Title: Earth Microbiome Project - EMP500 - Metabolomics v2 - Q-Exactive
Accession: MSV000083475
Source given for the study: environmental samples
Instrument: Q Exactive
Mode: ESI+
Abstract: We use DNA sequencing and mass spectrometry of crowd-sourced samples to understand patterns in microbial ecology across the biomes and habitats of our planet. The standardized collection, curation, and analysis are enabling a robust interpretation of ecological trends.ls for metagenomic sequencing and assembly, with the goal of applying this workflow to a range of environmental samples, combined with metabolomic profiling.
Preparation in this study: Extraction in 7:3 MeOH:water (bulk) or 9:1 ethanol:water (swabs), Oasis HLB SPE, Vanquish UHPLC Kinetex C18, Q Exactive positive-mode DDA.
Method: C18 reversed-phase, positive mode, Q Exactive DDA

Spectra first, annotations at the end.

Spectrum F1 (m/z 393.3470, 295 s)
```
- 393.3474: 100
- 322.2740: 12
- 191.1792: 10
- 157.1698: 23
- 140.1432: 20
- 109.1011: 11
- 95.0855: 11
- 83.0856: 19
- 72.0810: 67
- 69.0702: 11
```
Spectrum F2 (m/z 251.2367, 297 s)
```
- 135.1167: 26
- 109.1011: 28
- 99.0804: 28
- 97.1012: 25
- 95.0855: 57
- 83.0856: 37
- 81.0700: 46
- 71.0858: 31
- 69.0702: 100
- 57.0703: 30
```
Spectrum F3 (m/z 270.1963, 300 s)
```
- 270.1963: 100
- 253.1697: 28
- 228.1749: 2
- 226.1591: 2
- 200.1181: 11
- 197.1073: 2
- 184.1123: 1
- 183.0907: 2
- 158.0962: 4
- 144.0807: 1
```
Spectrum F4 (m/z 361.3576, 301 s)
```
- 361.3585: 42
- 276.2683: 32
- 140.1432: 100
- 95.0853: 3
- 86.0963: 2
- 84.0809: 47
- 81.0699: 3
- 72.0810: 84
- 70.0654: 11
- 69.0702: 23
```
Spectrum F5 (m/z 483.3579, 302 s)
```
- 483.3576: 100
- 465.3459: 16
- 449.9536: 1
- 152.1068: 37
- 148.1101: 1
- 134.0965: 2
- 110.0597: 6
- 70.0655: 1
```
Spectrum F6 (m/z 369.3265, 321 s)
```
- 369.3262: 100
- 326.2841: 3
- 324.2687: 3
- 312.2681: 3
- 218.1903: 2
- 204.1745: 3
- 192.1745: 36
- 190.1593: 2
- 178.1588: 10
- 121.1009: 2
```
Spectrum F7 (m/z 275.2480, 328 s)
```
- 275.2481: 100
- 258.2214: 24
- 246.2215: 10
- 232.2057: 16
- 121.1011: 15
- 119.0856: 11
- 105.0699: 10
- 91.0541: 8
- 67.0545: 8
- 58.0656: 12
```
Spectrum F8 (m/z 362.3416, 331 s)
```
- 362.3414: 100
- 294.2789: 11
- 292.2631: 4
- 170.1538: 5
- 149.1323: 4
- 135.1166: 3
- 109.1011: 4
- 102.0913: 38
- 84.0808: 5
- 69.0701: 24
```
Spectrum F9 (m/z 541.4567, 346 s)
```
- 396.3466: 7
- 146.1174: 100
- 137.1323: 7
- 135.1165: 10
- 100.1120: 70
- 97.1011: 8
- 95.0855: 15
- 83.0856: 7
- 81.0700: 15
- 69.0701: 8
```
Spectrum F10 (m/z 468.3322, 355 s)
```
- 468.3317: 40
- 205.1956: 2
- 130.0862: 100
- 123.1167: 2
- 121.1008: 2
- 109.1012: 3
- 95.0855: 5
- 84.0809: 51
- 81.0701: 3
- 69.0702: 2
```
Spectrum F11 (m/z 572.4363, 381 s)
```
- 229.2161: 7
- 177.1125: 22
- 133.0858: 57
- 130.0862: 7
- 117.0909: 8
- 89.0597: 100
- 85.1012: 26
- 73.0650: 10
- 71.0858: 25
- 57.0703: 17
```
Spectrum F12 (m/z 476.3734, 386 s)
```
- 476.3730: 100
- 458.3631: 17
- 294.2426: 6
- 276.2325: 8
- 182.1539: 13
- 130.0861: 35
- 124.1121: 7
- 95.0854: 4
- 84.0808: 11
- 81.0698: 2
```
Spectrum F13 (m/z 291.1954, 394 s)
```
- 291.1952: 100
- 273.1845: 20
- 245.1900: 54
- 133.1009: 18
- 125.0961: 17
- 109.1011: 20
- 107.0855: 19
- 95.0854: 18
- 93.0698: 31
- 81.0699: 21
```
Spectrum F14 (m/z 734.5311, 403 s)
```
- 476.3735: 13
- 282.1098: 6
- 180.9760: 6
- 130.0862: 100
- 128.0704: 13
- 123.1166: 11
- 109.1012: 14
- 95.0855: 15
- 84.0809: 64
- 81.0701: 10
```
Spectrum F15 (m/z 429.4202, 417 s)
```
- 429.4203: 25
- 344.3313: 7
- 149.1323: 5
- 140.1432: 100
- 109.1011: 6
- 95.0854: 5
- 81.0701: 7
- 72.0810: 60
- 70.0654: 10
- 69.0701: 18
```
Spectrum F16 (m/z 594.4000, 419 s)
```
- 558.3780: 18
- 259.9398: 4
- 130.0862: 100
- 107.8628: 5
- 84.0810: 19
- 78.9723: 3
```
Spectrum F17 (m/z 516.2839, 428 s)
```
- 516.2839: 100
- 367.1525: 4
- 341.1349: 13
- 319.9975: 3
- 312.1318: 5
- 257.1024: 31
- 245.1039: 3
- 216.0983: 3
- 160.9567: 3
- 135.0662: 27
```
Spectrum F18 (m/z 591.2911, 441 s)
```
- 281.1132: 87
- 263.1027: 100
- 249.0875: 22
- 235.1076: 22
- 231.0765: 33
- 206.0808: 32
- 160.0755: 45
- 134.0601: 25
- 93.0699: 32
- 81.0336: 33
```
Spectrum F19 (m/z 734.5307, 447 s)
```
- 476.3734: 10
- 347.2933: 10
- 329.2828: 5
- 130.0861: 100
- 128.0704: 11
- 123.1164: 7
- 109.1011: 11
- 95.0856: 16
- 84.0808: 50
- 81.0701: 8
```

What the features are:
F1 (393.3470): The ion is C24H45N2O2+.
Peak assignments: m/z 393.3474 C24H45N2O2+ (precursor); m/z 322.2740 C20H36NO2+ loss of C4H9N; m/z 191.1792 C14H23+; m/z 157.1698 C9H21N2+; m/z 140.1432 C9H18N+; m/z 109.1011 C8H13+; m/z 95.0855 C7H11+; m/z 83.0856 C6H11+; m/z 72.0810 C4H10N+; m/z 69.0702 C5H9+
F2 (251.2367): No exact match. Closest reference: FA 16:1 ([M+H-H2O]+ 237.2213), shifted by +14.0157 (+CH2). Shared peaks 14, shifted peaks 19. Ion formula C17H31O+. Likely change: one more CH2 (methylated form or homolog). The scaffold is a hypothesis.
Peak assignments: m/z 135.1167 C10H15+; m/z 109.1011 C8H13+; m/z 99.0804 C6H11O+; m/z 97.1012 C7H13+; m/z 95.0855 C7H11+; m/z 83.0856 C6H11+; m/z 81.0700 C6H9+; m/z 71.0858 C5H11+; m/z 69.0702 C5H9+; m/z 57.0703 C4H9+
F3 (270.1963): Likely formula C17H23N3 ([M+H]+, ion C17H24N3+).
Peak assignments: m/z 270.1963 C17H24N3+ (precursor); m/z 253.1697 C17H21N2+ loss of NH3; m/z 228.1749 C16H22N+ loss of CH2N2; m/z 226.1591 C16H20N+ loss of CH4N2; m/z 200.1181 C12H14N3+ loss of C5H10; m/z 197.1073 C13H13N2+ loss of C4H11N; m/z 183.0907 C12H11N2+ loss of C5H13N; m/z 158.0962 C11H12N+; m/z 144.0807 C10H10N+
F4 (361.3576): Likely formula C24H44N2 ([M+H]+, ion C24H45N2+). (p = 0.98).
Peak assignments: m/z 361.3585 C24H45N2+ (precursor); m/z 276.2683 C19H34N+ loss of C5H11N; m/z 140.1432 C9H18N+; m/z 84.0809 C5H10N+; m/z 72.0810 C4H10N+; m/z 70.0654 C4H8N+; m/z 69.0702 C5H9+
F5 (483.3579): Best ion formula, uncertain: C30H47N2O3+.
Candidates for C30H46N2O3 [M+H]+, with the chance of each: CC(CCC(=O)NCc1ccccn1)C1CCC2C3C(O)CC4CC(O)CCC4(C)C3CCC12C, p=0.14; CC(CCC(=O)NCc1ccncc1)C1CCC2C3C(O)CC4CC(O)CCC4(C)C3CCC12C, p=0.06; CC(CCC(=O)NCc1cccnc1)C1CCC2C3C(O)CC4CC(O)CCC4(C)C3CCC12C, p=0.05; none of these, p=0.75
Peak assignments: m/z 483.3576 C30H47N2O3+ (precursor); m/z 465.3459 C30H45N2O2+ loss of H2O; m/z 152.1068 C9H14NO+; m/z 134.0965 C9H12N+; m/z 110.0597 C6H8NO+
F6 (369.3265): Likely formula C25H40N2 ([M+H]+, ion C25H41N2+).
Candidates for C25H40N2 [M+H]+, with the chance of each: Haliclonadiamine, C1=CC2C(CC3CCCCC32)NCCCNC2CC3CCCCC3C2C=C1, p=0.10; none of these, p=0.90
Peak assignments: m/z 369.3262 C25H41N2+ (precursor); m/z 326.2841 C23H36N+ loss of C2H5N; m/z 324.2687 C23H34N+ loss of C2H7N; m/z 312.2681 C22H34N+ loss of C3H7N; m/z 218.1903 C15H24N+; m/z 204.1745 C14H22N+; m/z 192.1745 C13H22N+; m/z 190.1593 C13H20N+; m/z 178.1588 C12H20N+; m/z 121.1009 C9H13+
F7 (275.2480): Likely formula C18H30N2 ([M+H]+, ion C18H31N2+). (p = 0.83).
Peak assignments: m/z 275.2481 C18H31N2+ (precursor); m/z 258.2214 C18H28N+ loss of NH3; m/z 246.2215 C17H28N+ loss of CH3N; m/z 232.2057 C16H26N+ loss of C2H5N; m/z 121.1011 C9H13+; m/z 119.0856 C9H11+; m/z 105.0699 C8H9+; m/z 91.0541 C7H7+; m/z 67.0545 C5H7+; m/z 58.0656 C3H8N+
F8 (362.3416): Likely formula C24H43NO ([M+H]+, ion C24H44NO+).
Peak assignments: m/z 362.3414 C24H44NO+ (precursor); m/z 294.2789 C19H36NO+ loss of C5H8; m/z 292.2631 C19H34NO+ loss of C5H10; m/z 170.1538 C10H20NO+; m/z 149.1323 C11H17+; m/z 135.1166 C10H15+; m/z 109.1011 C8H13+; m/z 102.0913 C5H12NO+; m/z 84.0808 C5H10N+; m/z 69.0701 C5H9+
F9 (541.4567): Formula only (level 4): C31H60N2O5, [M+H]+.
Peak assignments: m/z 396.3466 C24H46NO3+; m/z 146.1174 C7H16NO2+; m/z 137.1323 C10H17+; m/z 135.1165 C10H15+; m/z 100.1120 C6H14N+; m/z 97.1011 C7H13+; m/z 95.0855 C7H11+; m/z 83.0856 C6H11+; m/z 81.0700 C6H9+; m/z 69.0701 C5H9+
F10 (468.3322): Best ion formula, uncertain: C26H46NO6+. (p = 0.53).
Peak assignments: m/z 468.3317 C26H46NO6+ (precursor); m/z 130.0862 C6H12NO2+; m/z 95.0855 C7H11+; m/z 84.0809 C5H10N+
F11 (572.4363): The ion is C28H62NO10+. Class: Organooxygen compounds.
Peak assignments: m/z 229.2161 C14H29O2+; m/z 177.1125 C8H17O4+; m/z 133.0858 C6H13O3+; m/z 117.0909 C6H13O2+; m/z 89.0597 C4H9O2+; m/z 85.1012 C6H13+; m/z 73.0650 C4H9O+; m/z 71.0858 C5H11+; m/z 57.0703 C4H9+
F12 (476.3734): The ion is C29H50NO4+.
Peak assignments: m/z 476.3730 C29H50NO4+ (precursor); m/z 458.3631 C29H48NO3+ loss of H2O; m/z 294.2426 C18H32NO2+; m/z 276.2325 C18H30NO+; m/z 182.1539 C11H20NO+; m/z 130.0861 C6H12NO2+; m/z 124.1121 C8H14N+; m/z 95.0854 C7H11+; m/z 84.0808 C5H10N+; m/z 81.0698 C6H9+
F13 (291.1954): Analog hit: FA 18:3;O | [M+H-H2O]+ | delta +13.9793 | +O -H2. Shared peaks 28, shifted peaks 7. That gives C18H27O3+. The formula is firmer than the structure.
Peak assignments: m/z 291.1952 C18H27O3+ (precursor); m/z 245.1900 C17H25O+ loss of CH2O2; m/z 133.1009 C10H13+; m/z 125.0961 C8H13O+; m/z 109.1011 C8H13+; m/z 107.0855 C8H11+; m/z 95.0854 C7H11+; m/z 93.0698 C7H9+; m/z 81.0699 C6H9+
F14 (734.5311): The ion is C41H72N3O8+. Class: Carboxylic acids and derivatives. (p = 0.94).
Peak assignments: m/z 476.3735 C29H50NO4+; m/z 130.0862 C6H12NO2+; m/z 128.0704 C6H10NO2+; m/z 123.1166 C9H15+; m/z 109.1012 C8H13+; m/z 95.0855 C7H11+; m/z 84.0809 C5H10N+; m/z 81.0701 C6H9+
F15 (429.4202): Likely formula C29H52N2 ([M+H]+, ion C29H53N2+). (p = 0.96).
Candidates for C29H52N2 [M+H]+, with the chance of each: CC(C)=CCNCCCCN(CC=C(C)C)CC1C(C)=CCC2C(C)(C)CCCC12C, p=0.56; none of these, p=0.44
Peak assignments: m/z 429.4203 C29H53N2+ (precursor); m/z 344.3313 C24H42N+ loss of C5H11N; m/z 149.1323 C11H17+; m/z 140.1432 C9H18N+; m/z 109.1011 C8H13+; m/z 95.0854 C7H11+; m/z 81.0701 C6H9+; m/z 72.0810 C4H10N+; m/z 70.0654 C4H8N+; m/z 69.0701 C5H9+
F16 (594.4000): The ion is C33H56NO8+. (p = 0.98).
Candidates for C33H55NO8 [M+H]+, with the chance of each: COC1CC(C=C(C)C(OC(=O)C2CCCCN2C(=O)C(=O)C2(O)OC(C(C)C)C(OC)CC2C)C(C)C)CCC1C, p=0.16; COC1CC(C=C(C)C(OC(=O)C2CCCCN2C(=O)C(=O)C2(O)CC(C(C)C)C(OC)CC2C)C(C)C)CCC1O, p=0.03; none of these, p=0.81
Peak assignments: m/z 558.3780 C33H52NO6+ loss of 2 H2O; m/z 130.0862 C6H12NO2+; m/z 84.0810 C5H10N+
F17 (516.2839): Unknown.
F18 (591.2911): Likely formula C30H42N2O10 ([M+H]+, ion C30H43N2O10+). Class: Azoles. (p = 0.95).
Peak assignments: m/z 281.1132 C13H17N2O5+; m/z 263.1027 C13H15N2O4+; m/z 249.0875 C12H13N2O4+; m/z 235.1076 C12H15N2O3+; m/z 231.0765 C12H11N2O3+; m/z 206.0808 C11H12NO3+; m/z 160.0755 C10H10NO+; m/z 134.0601 C8H8NO+; m/z 93.0699 C7H9+; m/z 81.0336 C5H5O+
F19 (734.5307): The ion is C41H72N3O8+. Class: Carboxylic acids and derivatives. (p = 0.94).
Peak assignments: m/z 476.3734 C29H50NO4+; m/z 347.2933 C23H39O2+; m/z 329.2828 C23H37O+; m/z 130.0861 C6H12NO2+; m/z 128.0704 C6H10NO2+; m/z 123.1164 C9H15+; m/z 109.1011 C8H13+; m/z 95.0856 C7H11+; m/z 84.0808 C5H10N+; m/z 81.0701 C6H9+
